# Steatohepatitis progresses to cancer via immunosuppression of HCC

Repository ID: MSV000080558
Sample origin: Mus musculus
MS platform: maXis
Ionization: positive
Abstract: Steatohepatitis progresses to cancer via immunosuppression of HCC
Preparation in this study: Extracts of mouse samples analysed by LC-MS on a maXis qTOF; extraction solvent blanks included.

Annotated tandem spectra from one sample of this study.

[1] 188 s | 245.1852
#1 mz 83.0856 intens 4 = C6H11+ (loss of C6H14N2O3)
#2 mz 86.0752 intens 5
#3 mz 86.0966 intens 82 = C5H12N+ (loss of C7H13NO3)
#4 mz 132.1008 intens 9 = C6H14NO2+ (loss of C6H11NO)
#5 mz 199.1774 intens 6
#6 mz 227.1688 intens 6
#7 mz 245.1847 intens 100 = C12H25N2O3+ precursor
ID: Ion C12H25N2O3+, likely [M+H]+ of C12H24N2O3; structure open. Estimated probability 0.97.
Structure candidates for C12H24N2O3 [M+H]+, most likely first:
  Leucylleucine, CC(C)CC(N)C(=O)NC(CC(C)C)C(=O)O (0.26)
  H-Leu-Ile-OH, CCC(C)C(NC(=O)C(N)CC(C)C)C(=O)O (0.06)
  H-Ile-Leu-OH, CCC(C)C(N)C(=O)NC(CC(C)C)C(=O)O (0.04)
  none of these (0.64)

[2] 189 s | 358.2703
#1 mz 86.0970 intens 44 = C5H12N+
#2 mz 132.1020 intens 6 = C6H14NO2+
#3 mz 144.1013 intens 6 = C7H14NO2+
#4 mz 199.1792 intens 61 = C11H23N2O+ (loss of C7H13NO3)
#5 mz 200.1809 intens 5
#6 mz 227.1747 intens 100 = C12H23N2O2+ (loss of C6H13NO2)
#7 mz 228.1791 intens 17
#8 mz 245.1831 intens 27
#9 mz 246.1927 intens 5
#10 mz 358.2687 intens 42 = C18H36N3O4+ precursor
ID: Ion C18H36N3O4+, likely [M+H]+ of C18H35N3O4; structure open. Estimated probability 0.98.

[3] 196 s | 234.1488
#1 mz 145.0965 intens 5
#2 mz 162.0549 intens 21 = C9H8NO2+ (loss of C5H12)
#3 mz 172.0746 intens 11 = C11H10NO+ (loss of C3H10O)
#4 mz 173.0840 intens 11 = C11H11NO+•
#5 mz 186.0918 intens 7 = C12H12NO+ (loss of C2H8O)
#6 mz 190.0500 intens 7
#7 mz 201.1151 intens 42 = C13H15NO+•
#8 mz 202.1188 intens 13
#9 mz 216.1375 intens 100 = C14H18NO+ (loss of H2O)
#10 mz 217.1418 intens 9
#11 mz 234.1484 intens 55 = C14H20NO2+ precursor
ID: Ion formula C14H20NO2+; adduct and structure open. Estimated probability 1.00.

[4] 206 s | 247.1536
#1 mz 147.1163 intens 10 = C11H15+ (loss of CH8O5)
#2 mz 157.1006 intens 6 = C12H13+ (loss of H10O5)
#3 mz 165.1279 intens 10 = C11H17O+ (loss of CH6O4)
#4 mz 175.1097 intens 8
#5 mz 193.1210 intens 11 = C12H17O2+ (loss of 3 H2O)
#6 mz 211.1327 intens 16 = C12H19O3+ (loss of 2 H2O)
#7 mz 229.1424 intens 100 = C12H21O4+ (loss of H2O)
#8 mz 230.1457 intens 9
ID: Ion C12H23O5+, likely [M+H]+ of C12H22O5; structure open. Estimated probability 0.98.
Structure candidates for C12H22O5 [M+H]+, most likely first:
  3-hydroxydodecanedioic acid, O=C(O)CCCCCCCCC(O)CC(=O)O (0.30)
  6-hydroxydodecanedioic acid, O=C(O)CCCCCC(O)CCCCC(=O)O (0.05)
  5-hydroxydodecanedioic acid, O=C(O)CCCCCCC(O)CCCC(=O)O (0.05)
  4-hydroxydodecanedioic acid, O=C(O)CCCCCCCC(O)CCC(=O)O (in silico) (0.05)
  none of these (0.55)

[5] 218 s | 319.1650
#1 mz 120.0824 intens 7
#2 mz 148.0753 intens 66 = C9H10NO+ (loss of C8H13NO3)
#3 mz 149.0792 intens 13
#4 mz 166.0857 intens 100 = C9H12NO2+ (loss of C8H11NO2)
#5 mz 176.0710 intens 9 = C10H10NO2+ (loss of C7H13NO2)
#6 mz 194.0809 intens 58 = C10H12NO3+ (loss of C7H11NO)
#7 mz 195.0842 intens 10
#8 mz 273.1584 intens 38 = C16H21N2O2+ (loss of CH2O2)
#9 mz 274.1663 intens 9
#10 mz 291.1678 intens 22
#11 mz 301.1548 intens 44 = C17H21N2O3+ (loss of H2O)
#12 mz 302.1574 intens 13
#13 mz 317.1791 intens 7
#14 mz 319.1653 intens 82 = C17H23N2O4+ precursor
ID: Ion C17H23N2O4+, likely [M+H]+ of C17H22N2O4; structure open. Estimated probability 0.94.

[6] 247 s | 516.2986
#1 mz 86.0969 intens 14
#2 mz 108.0123 intens 7
#3 mz 126.0216 intens 46 = C2H8NO3S+
#4 mz 145.1018 intens 9
#5 mz 159.1161 intens 10
#6 mz 161.1322 intens 12
#7 mz 337.2523 intens 15 = C24H33O+ (loss of C2H13NO6S)
#8 mz 355.2654 intens 16 = C21H39O2S+ (loss of C5H7NO5)
#9 mz 462.2637 intens 30
#10 mz 463.2704 intens 11 = C23H43O7S+ (loss of C3H3N)
#11 mz 480.2771 intens 100 = C26H42NO5S+ (loss of 2 H2O)
#12 mz 481.2758 intens 28
#13 mz 482.2765 intens 9
#14 mz 498.2905 intens 10
ID: C26H45NO7S, [M+H]+: taurohyocholic acid or an isomer (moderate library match). CC(CCC(=O)NCCS(=O)(=O)O)C1CCC2C3C(O)C(O)C4CC(O)CCC4(C)C3CCC12C The isomer Taurocholic acid (CC(CCC(=O)NCCS(=O)(=O)O)C1CCC2C3C(O)CC4CC(O)CCC4(C)C3CC(O)C12C) fits about as well.

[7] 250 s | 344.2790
#1 mz 82.0664 intens 13
#2 mz 83.0860 intens 7 = C6H11+
#3 mz 136.1119 intens 6 = C9H14N+
#4 mz 148.1134 intens 4
#5 mz 153.0939 intens 5
#6 mz 181.1596 intens 4
#7 mz 278.2477 intens 11 = C18H32NO+ (loss of CH6O3)
#8 mz 290.2472 intens 12 = C19H32NO+ (loss of 3 H2O)
#9 mz 308.2584 intens 100 = C19H34NO2+ (loss of 2 H2O)
#10 mz 309.2615 intens 29
#11 mz 310.2736 intens 5
#12 mz 326.2689 intens 48 = C19H36NO3+ (loss of H2O)
#13 mz 327.2725 intens 11
#14 mz 344.2772 intens 6 = C19H38NO4+ precursor
ID: Ion formula C19H38NO4+; adduct and structure open. Estimated probability 1.00.

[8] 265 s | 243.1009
#1 mz 107.0490 intens 48 = C7H7O+ hydroxybenzyl
#2 mz 121.0640 intens 10 = C8H9O+ (loss of C7H6O2)
#3 mz 123.0439 intens 100 = C7H7O2+ (loss of C8H8O)
#4 mz 124.0467 intens 12
#5 mz 133.0645 intens 87 = C9H9O+ (loss of C6H6O2)
#6 mz 149.0625 intens 4
#7 mz 243.1017 intens 93 = C15H15O3+ precursor
ID: Neutral formula C15H14O3 ([M+H]+); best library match Equol, SMILES Oc1ccc(C2COc3cc(O)ccc3C2)cc1.

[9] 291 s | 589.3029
#1 mz 333.1831 intens 23
#2 mz 346.1887 intens 42 = C19H26N2O4+•
#3 mz 348.2115 intens 8 = C15H30N3O6+
#4 mz 405.2035 intens 11
#5 mz 406.2101 intens 9 = C24H28N3O3+ (loss of C9H13NO3)
#6 mz 421.2361 intens 13
#7 mz 462.2047 intens 14 = C31H28NO3+ (loss of C2H13N3O3)
#8 mz 463.2102 intens 8 = C28H31O6+ (loss of C5H10N4)
#9 mz 464.2168 intens 61 = C26H30N3O5+ (loss of C7H11NO)
#10 mz 465.2239 intens 40 = C26H31N3O5+•
#11 mz 466.2316 intens 20 = C26H32N3O5+ (loss of C7H9NO)
#12 mz 587.0694 intens 9
#13 mz 587.2859 intens 25
#14 mz 589.3032 intens 100 = C33H41N4O6+ precursor
ID: Ion C33H41N4O6+, likely [M+H]+ of C33H40N4O6; structure open. Likely class: Tetrapyrroles and derivatives. Estimated probability 0.93.
Structure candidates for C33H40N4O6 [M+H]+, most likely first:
  CC=C1C(=Cc2[nH]c(C=C3N=C(CC4NC(=O)C(CC)=C4C)C(C)=C3CCC(=O)O)c(CCC(=O)O)c2C)NC(=O)C1C (in silico) (0.11)
  none of these (0.89)

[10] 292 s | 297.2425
#1 mz 81.0712 intens 19
#2 mz 93.0721 intens 17
#3 mz 95.0847 intens 16 = C7H11+
#4 mz 97.1022 intens 11
#5 mz 110.0692 intens 9
#6 mz 123.1191 intens 9
#7 mz 229.1862 intens 9
#8 mz 243.0951 intens 9
#9 mz 250.1307 intens 14
#10 mz 261.2242 intens 22
#11 mz 279.2321 intens 100 = C18H31O2+ (loss of H2O)
#12 mz 280.2360 intens 19
#13 mz 287.1196 intens 14
#14 mz 297.2434 intens 58 = C18H33O3+ precursor
ID: Ion formula C18H33O3+; adduct and structure open. Estimated probability 0.99.

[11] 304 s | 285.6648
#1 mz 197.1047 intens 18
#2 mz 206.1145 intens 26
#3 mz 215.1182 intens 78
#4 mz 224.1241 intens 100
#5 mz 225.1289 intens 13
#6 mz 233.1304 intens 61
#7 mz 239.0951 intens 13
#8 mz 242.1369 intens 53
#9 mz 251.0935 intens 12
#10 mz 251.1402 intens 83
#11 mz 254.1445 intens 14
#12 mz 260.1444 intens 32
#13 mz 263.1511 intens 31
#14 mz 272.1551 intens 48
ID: No confident match or formula.

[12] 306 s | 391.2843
#1 mz 145.1023 intens 6
#2 mz 147.1166 intens 8 = C11H15+
#3 mz 159.1174 intens 18 = C12H15+
#4 mz 161.1324 intens 9 = C12H17+
#5 mz 173.1316 intens 6 = C13H17+
#6 mz 199.1485 intens 8 = C15H19+ (loss of C9H20O4)
#7 mz 213.1631 intens 6 = C16H21+ (loss of C8H18O4)
#8 mz 337.2517 intens 18 = C24H33O+ (loss of 3 H2O)
#9 mz 338.2558 intens 7
#10 mz 355.2631 intens 100 = C24H35O2+ (loss of 2 H2O)
#11 mz 356.2657 intens 24
#12 mz 373.2740 intens 66 = C24H37O3+ (loss of H2O)
#13 mz 374.2758 intens 17
#14 mz 391.2860 intens 6 = C24H39O4+ precursor
ID: Ion formula C24H39O4+; adduct and structure open. Estimated probability 1.00.

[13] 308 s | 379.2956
#1 mz 123.1169 intens 2 = C9H15+
#2 mz 147.0806 intens 4 = C10H11O+
#3 mz 151.0755 intens 3 = C9H11O2+
#4 mz 163.0750 intens 3 = C10H11O2+
#5 mz 175.0762 intens 3
#6 mz 245.1893 intens 4 = C17H25O+ (loss of C5H14N2O2)
#7 mz 255.1763 intens 2
#8 mz 273.1853 intens 5
#9 mz 290.2114 intens 2 = C18H28NO2+ (loss of C4H11NO)
#10 mz 344.2585 intens 14 = C22H34NO2+ (loss of H2O + NH3)
#11 mz 361.2844 intens 48 = C22H37N2O2+ (loss of H2O)
#12 mz 362.2876 intens 10
#13 mz 379.2953 intens 100 = C22H39N2O3+ precursor
ID: Ion C22H39N2O3+, likely [M+H]+ of C22H38N2O3; structure open. Estimated probability 0.80.

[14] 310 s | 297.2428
#1 mz 81.0706 intens 27 = C6H9+
#2 mz 95.0852 intens 10 = C7H11+
#3 mz 113.0961 intens 14 = C7H13O+ (loss of C11H20O2)
#4 mz 131.0805 intens 12
#5 mz 145.1000 intens 14 = C11H13+ (loss of C7H20O3)
#6 mz 159.1142 intens 10
#7 mz 167.1444 intens 14
#8 mz 168.0808 intens 8
#9 mz 177.1222 intens 10
#10 mz 243.1959 intens 9 = C14H27O3+ (loss of C4H6)
#11 mz 261.2177 intens 24
#12 mz 276.1721 intens 16
#13 mz 279.2310 intens 100 = C18H31O2+ (loss of H2O)
#14 mz 297.2403 intens 43 = C18H33O3+ precursor
ID: Ion formula C18H33O3+; adduct and structure open. Estimated probability 0.99.

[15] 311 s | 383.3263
#1 mz 348.2895 intens 28 = C22H38NO2+ (loss of H2O + NH3)
#2 mz 349.2898 intens 5
#3 mz 365.3163 intens 100 = C22H41N2O2+ (loss of H2O)
#4 mz 366.3193 intens 20
#5 mz 383.3266 intens 32 = C22H43N2O3+ precursor
ID: Ion C22H43N2O3+, likely [M+H]+ of C22H42N2O3; structure open. Estimated probability 0.97.

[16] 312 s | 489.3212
#1 mz 119.0886 intens 34
#2 mz 161.1330 intens 32 = C12H17+
#3 mz 173.1269 intens 47
#4 mz 175.1485 intens 40 = C13H19+
#5 mz 201.1269 intens 36 = C14H17O+
#6 mz 219.1386 intens 35 = C14H19O2+
#7 mz 233.1530 intens 36 = C15H21O2+
#8 mz 425.3029 intens 73 = C28H41O3+ (loss of CH2O2 + H2O)
#9 mz 443.3191 intens 34
#10 mz 453.2973 intens 69 = C29H41O4+ (loss of 2 H2O)
#11 mz 455.3112 intens 33
#12 mz 471.3107 intens 100 = C29H43O5+ (loss of H2O)
#13 mz 487.2985 intens 40
#14 mz 489.3274 intens 47
ID: Ion formula C29H45O6+; adduct and structure open. Estimated probability 0.91.

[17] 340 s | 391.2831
#1 mz 133.1034 intens 11
#2 mz 147.1178 intens 7
#3 mz 161.1302 intens 15
#4 mz 171.1189 intens 7
#5 mz 175.1479 intens 12 = C13H19+
#6 mz 185.1242 intens 7
#7 mz 227.1820 intens 7
#8 mz 355.2618 intens 100 = C24H35O2+ (loss of 2 H2O)
#9 mz 356.2666 intens 17
#10 mz 373.2740 intens 71 = C24H37O3+ (loss of H2O)
#11 mz 374.2630 intens 9
#12 mz 375.2788 intens 8
#13 mz 389.2575 intens 15
#14 mz 391.2862 intens 12 = C24H39O4+ precursor
ID: Ion formula C24H39O4+; adduct and structure open. Estimated probability 1.00.

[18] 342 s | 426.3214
#1 mz 147.1162 intens 5 = C11H15+
#2 mz 213.1625 intens 4 = C16H21+
#3 mz 245.1547 intens 6
#4 mz 355.2620 intens 100 = C24H35O2+ (loss of H9NO3)
#5 mz 356.2656 intens 17
#6 mz 373.2737 intens 61 = C24H37O3+ (loss of 2 H2O + NH3)
#7 mz 374.2787 intens 7
#8 mz 391.2822 intens 9 = C24H39O4+ (loss of H2O + NH3)
#9 mz 426.3225 intens 22 = C24H44NO5+ precursor
ID: cholic acid, C24H40O5, [M+NH4]+, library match (level 2). SMILES CC(CCC(=O)O)C1CCC2C3C(O)CC4CC(O)CCC4(C)C3CC(O)C12C No standard was run, so an isomer is possible.

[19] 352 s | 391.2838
#1 mz 121.1032 intens 17
#2 mz 201.1624 intens 8 = C15H21+ (loss of C9H18O4)
#3 mz 215.1800 intens 23 = C16H23+ (loss of C8H16O4)
#4 mz 261.1848 intens 8 = C17H25O2+ (loss of C7H14O2)
#5 mz 309.2628 intens 8
#6 mz 319.2477 intens 7
#7 mz 327.2669 intens 56 = C23H35O+ (loss of CH2O2 + H2O)
#8 mz 328.2698 intens 13
#9 mz 337.2502 intens 9
#10 mz 355.2640 intens 31 = C24H35O2+ (loss of 2 H2O)
#11 mz 356.2707 intens 10
#12 mz 373.2719 intens 100 = C24H37O3+ (loss of H2O)
#13 mz 374.2794 intens 25 = C24H38O3+•
#14 mz 391.2809 intens 24 = C24H39O4+ precursor
ID: Ion formula C24H39O4+; adduct and structure open. Estimated probability 1.00.

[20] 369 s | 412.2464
#1 mz 145.1021 intens 7
#2 mz 237.1473 intens 8
#3 mz 271.2251 intens 100 = C16H31O3+ (loss of C2H8NO4P)
#4 mz 272.2299 intens 19
#5 mz 351.1619 intens 14
#6 mz 353.1953 intens 17
#7 mz 354.2001 intens 7
#8 mz 369.1691 intens 16
#9 mz 371.2078 intens 31
#10 mz 394.2354 intens 33 = C18H37NO6P+ (loss of H2O)
#11 mz 398.3392 intens 7
#12 mz 410.2519 intens 8
#13 mz 410.2933 intens 9
#14 mz 412.2413 intens 87 = C18H39NO7P+ precursor
ID: LPE 13:0, C18H38NO7P, [M+H]+; lysophosphatidylethanolamine by its class-specific fragments. The spectrum gives chain length, not branching or attachment site.
